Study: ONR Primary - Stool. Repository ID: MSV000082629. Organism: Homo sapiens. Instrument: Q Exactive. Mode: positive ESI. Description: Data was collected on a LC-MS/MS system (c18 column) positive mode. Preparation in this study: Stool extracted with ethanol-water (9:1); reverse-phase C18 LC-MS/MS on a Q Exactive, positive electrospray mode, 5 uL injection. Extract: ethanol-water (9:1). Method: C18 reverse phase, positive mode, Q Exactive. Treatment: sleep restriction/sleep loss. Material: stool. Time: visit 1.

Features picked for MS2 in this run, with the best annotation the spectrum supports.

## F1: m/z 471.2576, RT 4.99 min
strong (>30%): 95.085 [C7H11+] 97.101 [C7H13+] 107.086 [C8H11+] 109.101 [C8H13+] 125.096 135.117 [C10H15+] 163.112 [C11H15O+] 189.112 [C9H17O4+] 227.128 [C12H19O4+] 245.137 [C12H21O5+]
Tentative composition C24H39O9+. Confidence 0.89.

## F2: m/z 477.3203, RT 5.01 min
strong (>30%): 59.050 [C3H7O+] 71.049 [C4H7O+] 93.070 [C7H9+] 99.044 [C5H7O2+] 107.085 [C8H11+] 109.065 [C7H9O+] 121.101 123.080 125.096 149.096 [C10H13O+]
Composition C28H45O6+; not identified further. Confidence 0.95.

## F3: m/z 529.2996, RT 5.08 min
strong (>30%): 69.070 [C5H9+] 83.086 [C6H11+] 97.101 [C7H13+] 107.085 [C8H11+] 111.080 [C7H11O+] 125.096 143.070 [C7H11O3+] 175.097 [C8H15O4+] 189.112 [C9H17O4+]
medium (5-30%): 55.055 [C4H7+]
Tentative composition C27H45O10+. This ion alone may not settle the call. Confidence 0.83.

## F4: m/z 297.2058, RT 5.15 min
strong (>30%): 67.054 [C5H7+] 81.070 [C6H9+] 93.070 [C7H9+] 95.085 [C7H11+] 107.085 [C8H11+ (loss of C9H18O4)] 109.101 [C8H13+ (loss of C9H16O4)] 111.080 [C7H11O+ (loss of C10H18O3)] 153.091 [C9H13O2+ (loss of C8H16O2)] 279.195 [C17H27O3+ (loss of H2O)] 279.226
C17H29O4+; most likely C17H28O4 as [M+H]+. No structure assigned. Confidence 0.75.

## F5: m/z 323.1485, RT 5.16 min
strong (>30%): 221.081 [C12H13O4+ (loss of C5H10O2)] 277.143 [C16H21O4+ (loss of CH2O2)]
medium (5-30%): 71.086 [C5H11+] 81.070 [C6H9+] 95.085 [C7H11+] 107.086 [C8H11+] 151.075 [C9H11O2+ (loss of C8H12O4)] 153.091 [C9H13O2+ (loss of C8H10O4)] 305.174 323.148 [C17H23O6+ precursor]
C17H23O6+; most likely C17H22O6 as [M+H]+. No structure assigned. Confidence 0.74.

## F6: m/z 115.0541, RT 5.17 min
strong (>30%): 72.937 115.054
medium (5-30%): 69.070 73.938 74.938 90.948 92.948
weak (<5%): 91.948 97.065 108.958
Unknown.

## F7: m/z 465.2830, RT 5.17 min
strong (>30%): 93.070 [C7H9+] 95.085 [C7H11+] 99.081 [C6H11O+] 107.085 [C8H11+] 109.101 [C8H13+] 119.085 [C9H11+] 123.080 125.096 349.198 465.286 [C26H41O7+ precursor]
Formula only (level 4): C26H40O7, [M+H]+.

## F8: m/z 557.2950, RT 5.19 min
strong (>30%): 55.055 [C4H7+] 83.086 [C6H11+] 97.101 [C7H13+] 111.080 [C7H11O+] 125.096 175.096 [C8H15O4+] 189.112 [C9H17O4+] 227.127 [C12H19O4+]
medium (5-30%): 157.086 [C8H13O3+] 213.112 [C11H17O4+]
Composition C28H45O11+; not identified further. Confidence 0.95.

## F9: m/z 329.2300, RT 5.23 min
strong (>30%): 57.070 [C4H9+] 95.085 [C7H11+] 101.060 [C5H9O2+] 109.101 [C8H13+] 111.044 [C6H7O2+] 121.101 127.112 [C8H15O+] 129.054 [C6H9O3+] 135.116 [C10H15+ (loss of C8H18O5)] 209.190 [C14H25O+ (loss of C4H8O4)]
Composition C18H33O5+; not identified further. Confidence 0.98.

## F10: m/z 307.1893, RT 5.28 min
strong (>30%): 95.085 [C7H11+] 163.112 [C11H15O+ (loss of C7H12O3)] 289.179 [C18H25O3+ (loss of H2O)] 307.189 [C18H27O4+ precursor]
medium (5-30%): 81.070 [C6H9+] 93.070 [C7H9+] 107.085 [C8H11+] 119.085 [C9H11+ (loss of C9H16O4)] 135.080 193.122
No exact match. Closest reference: FA 18:3;O2 ([M+H-H2O]+ 293.2111), shifted by +13.9793 (+O -H2). (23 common, 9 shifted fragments) Ion formula C18H27O4+. The link is tentative.

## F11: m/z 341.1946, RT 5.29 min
strong (>30%): 67.055 [C5H7+] 71.086 [C5H11+] 81.070 [C6H9+] 83.086 [C6H11+] 95.085 [C7H11+] 97.101 [C7H13+] 99.080 [C6H11O+] 107.085 [C8H11+] 125.096 189.112 [C9H17O4+ (loss of C9H12O2)]
Composition C18H29O6+; not identified further. Confidence 0.94.

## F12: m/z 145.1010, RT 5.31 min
strong (>30%): 145.101 [C11H13+ precursor]
medium (5-30%): 91.054 [C7H7+ (loss of C4H6)] 105.070 [C8H9+ (loss of C3H4)] 117.070 [C9H9+ (loss of C2H4)] 121.966 122.019 130.078 [C10H10+•]
weak (<5%): 117.033 129.071 [C10H9+ (loss of CH4)] 143.086
Composition C11H13+; not identified further. Confidence 1.00.

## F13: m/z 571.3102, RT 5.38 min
strong (>30%): 55.055 [C4H7+] 83.086 [C6H11+] 97.101 [C7H13+] 111.080 [C7H11O+] 125.096 175.096 [C8H15O4+] 189.112 [C9H17O4+] 227.128 [C12H19O4+]
medium (5-30%): 107.085 [C8H11+] 153.091 [C9H13O2+]
Tentative composition C29H47O11+. Confidence 0.78.

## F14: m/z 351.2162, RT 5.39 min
strong (>30%): 67.054 [C5H7+] 71.086 81.070 [C6H9+] 93.070 [C7H9+] 95.086 [C7H11+] 107.086 [C8H11+] 121.101 125.096 193.122 [C12H17O2+ (loss of C8H14O3)] 351.215 [C20H31O5+ precursor]
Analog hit: FA 18:3;O2 | [M+H-H2O]+ | delta +58.0055 | +C2H2O2. 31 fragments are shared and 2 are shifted. That gives C20H31O5+. The scaffold is a hypothesis.

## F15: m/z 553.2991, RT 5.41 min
strong (>30%): 83.086 [C6H11+] 97.101 [C7H13+] 125.096 139.075 [C8H11O2+] 153.091 [C9H13O2+] 189.112 [C9H17O4+]
medium (5-30%): 55.055 [C4H7+] 107.085 [C8H11+] 175.096 [C8H15O4+] 227.128 [C12H19O4+]
Tentative composition C29H45O10+. This ion alone may not settle the call. Confidence 0.73.

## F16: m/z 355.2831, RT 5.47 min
strong (>30%): 57.070 [C4H9+] 67.055 [C5H7+] 69.070 [C5H9+] 71.086 [C5H11+] 81.070 [C6H9+] 83.086 [C6H11+] 95.085 [C7H11+] 97.101 [C7H13+] 109.101 [C8H13+] 355.286 [C21H39O4+ precursor]
C21H39O4+; most likely C21H38O4 as [M+H]+. No structure assigned. Confidence 0.93.

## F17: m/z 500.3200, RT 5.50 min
strong (>30%): 81.070 [C6H9+] 93.070 [C7H9+] 97.101 [C7H13+] 107.085 [C8H11+] 109.101 [C8H13+] 125.096 149.096 [C10H13O+] 151.112 [C10H15O+] 167.107 [C10H15O2+] 195.101 [C11H15O3+]
C26H46NO8+; most likely C26H42O8 as [M+NH4]+. No structure assigned. Confidence 0.92.

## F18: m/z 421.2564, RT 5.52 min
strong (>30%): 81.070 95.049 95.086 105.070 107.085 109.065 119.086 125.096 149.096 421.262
Unknown.

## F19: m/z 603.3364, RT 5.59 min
strong (>30%): 97.101 [C7H13+] 125.096 189.112 [C9H17O4+] 227.128 [C12H19O4+] 397.221 [C21H33O7+] 415.232 [C21H35O8+ (loss of C9H16O4)]
medium (5-30%): 83.085 [C6H11+] 107.085 [C8H11+] 153.091 [C9H13O2+] 171.101 [C9H15O3+]
Composition C30H51O12+; not identified further. Confidence 0.97.

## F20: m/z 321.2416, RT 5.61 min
strong (>30%): 71.086 [C5H11+] 165.127 [C11H17O+ (loss of C9H16O2)] 303.231 [C20H31O2+ (loss of H2O)] 321.242 [C20H33O3+ precursor]
medium (5-30%): 81.070 [C6H9+] 93.070 [C7H9+] 95.085 [C7H11+] 97.101 [C7H13+] 107.085 [C8H11+] 261.221
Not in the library, but it fragments like FA 18:3;O offset by +26.0157 = +C2H2. 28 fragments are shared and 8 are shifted. Ion C20H33O3+, neutral C20H32O3. Probably C2H2 more (two carbons and a double bond); the site is not known. Treat the relationship as a lead only.

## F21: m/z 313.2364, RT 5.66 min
strong (>30%): 81.070 [C6H9+] 85.101 [C6H13+] 95.085 [C7H11+] 97.101 [C7H13+] 109.101 [C8H13+] 113.096 313.239 [C18H33O4+ precursor]
medium (5-30%): 57.070 [C4H9+] 83.086 [C6H11+] 123.117 [C9H15+ (loss of C9H18O4)]
Level 3: related to MG 16:1, with -CH4 (-16.0313 Da). 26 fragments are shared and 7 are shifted. Formula C18H32O4, [M+H]+. The link is tentative.

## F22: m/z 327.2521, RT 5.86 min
strong (>30%): 57.034 [C3H5O+] 57.070 [C4H9+] 67.055 [C5H7+] 69.070 [C5H9+] 71.049 [C4H7O+] 81.070 [C6H9+] 83.086 [C6H11+] 95.085 [C7H11+] 97.101 [C7H13+] 109.101 [C8H13+]
Composition C19H35O4+; not identified further. Confidence 1.00.

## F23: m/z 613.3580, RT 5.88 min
strong (>30%): 97.101 [C7H13+] 107.085 [C8H11+] 125.096 135.116 [C10H15+] 163.112 [C11H15O+] 189.112 [C9H17O4+] 227.128 [C12H19O4+] 369.227 [C20H33O6+]
medium (5-30%): 55.055 [C4H7+] 95.086 [C7H11+]
C32H53O11+; most likely C32H52O11 as [M+H]+. No structure assigned. Confidence 0.92.

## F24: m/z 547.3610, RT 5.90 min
strong (>30%): 81.070 [C6H9+] 107.085 [C8H11+] 125.096 547.365 [C32H51O7+ precursor]
medium (5-30%): 93.070 [C7H9+] 95.085 [C7H11+] 97.101 [C7H13+] 109.101 [C8H13+] 111.080 [C7H11O+] 123.080
Precursor ion composition C32H51O7+; no structure assigned.

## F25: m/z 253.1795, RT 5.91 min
strong (>30%): 67.055 [C5H7+ (loss of C10H18O3)] 71.086 [C5H11+ (loss of C10H14O3)] 81.070 [C6H9+ (loss of C9H16O3)] 95.086 [C7H11+ (loss of C8H14O3)] 109.101 [C8H13+ (loss of C7H12O3)] 123.044 [C7H7O2+ (loss of C8H18O)] 133.101 [C10H13+ (loss of C5H12O3)] 151.112 [C10H15O+ (loss of C5H10O2)] 179.107 [C11H15O2+ (loss of C4H10O)] 253.180 [C15H25O3+ precursor]
Composition C15H25O3+; not identified further. Confidence 1.00.

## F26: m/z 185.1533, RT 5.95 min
strong (>30%): 69.070 [C5H9+ (loss of C6H12O2)] 81.070 [C6H9+ (loss of C5H12O2)] 83.049 [C5H7O+ (loss of C6H14O)] 93.070 [C7H9+ (loss of C4H12O2)] 97.065 [C6H9O+ (loss of C5H12O)] 97.101 [C7H13+ (loss of C4H8O2)] 121.101 139.112 [C9H15O+ (loss of C2H6O)] 157.122 [C9H17O2+ (loss of C2H4)] 185.154 [C11H21O2+ precursor]
Composition C11H21O2+; not identified further. Confidence 0.99.

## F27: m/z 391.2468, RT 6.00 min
strong (>30%): 391.246 [C23H35O5+ precursor]
medium (5-30%): 71.086 [C5H11+] 81.070 [C6H9+] 95.085 [C7H11+] 99.044 [C5H7O2+] 107.085 [C8H11+] 121.101 123.080 275.200 [C18H27O2+ (loss of C5H8O3)] 373.274
Composition C23H35O5+; not identified further. Confidence 0.98.

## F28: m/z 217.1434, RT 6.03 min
strong (>30%): 55.055 [C4H7+ (loss of C7H14O4)] 81.070 [C6H9+ (loss of C5H12O4)] 97.101 [C7H13+ (loss of C4H8O4)] 107.085 [C8H11+ (loss of C3H10O4)] 119.085 [C9H11+ (loss of C2H10O4)] 125.096 133.101 [C10H13+ (loss of CH8O4)] 157.101 159.117 217.143 [C11H21O4+ precursor]
Composition C11H21O4+; not identified further. Possibly formed in the source. Confidence 0.97.

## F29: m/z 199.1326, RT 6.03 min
strong (>30%): 55.055 [C4H7+ (loss of C7H12O3)] 74.096 83.086 [C6H11+ (loss of C5H8O3)] 97.101 [C7H13+ (loss of C4H6O3)] 107.085 [C8H11+ (loss of C3H8O3)] 125.096 157.101
medium (5-30%): 69.070 [C5H9+ (loss of C6H10O3)] 79.054 [C6H7+ (loss of C5H12O3)] 93.070 [C7H9+ (loss of C4H10O3)]
Composition C11H19O3+; not identified further. Confidence 1.00.
Ranked candidates for C11H20O4 [M+H-H2O]+: azelaic acid monoethyl ester, CCOC(=O)CCCCCCCC(=O)O, p=28%; other, p=72%

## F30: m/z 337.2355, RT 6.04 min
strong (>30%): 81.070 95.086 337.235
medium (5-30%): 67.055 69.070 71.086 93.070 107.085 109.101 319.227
Unknown.
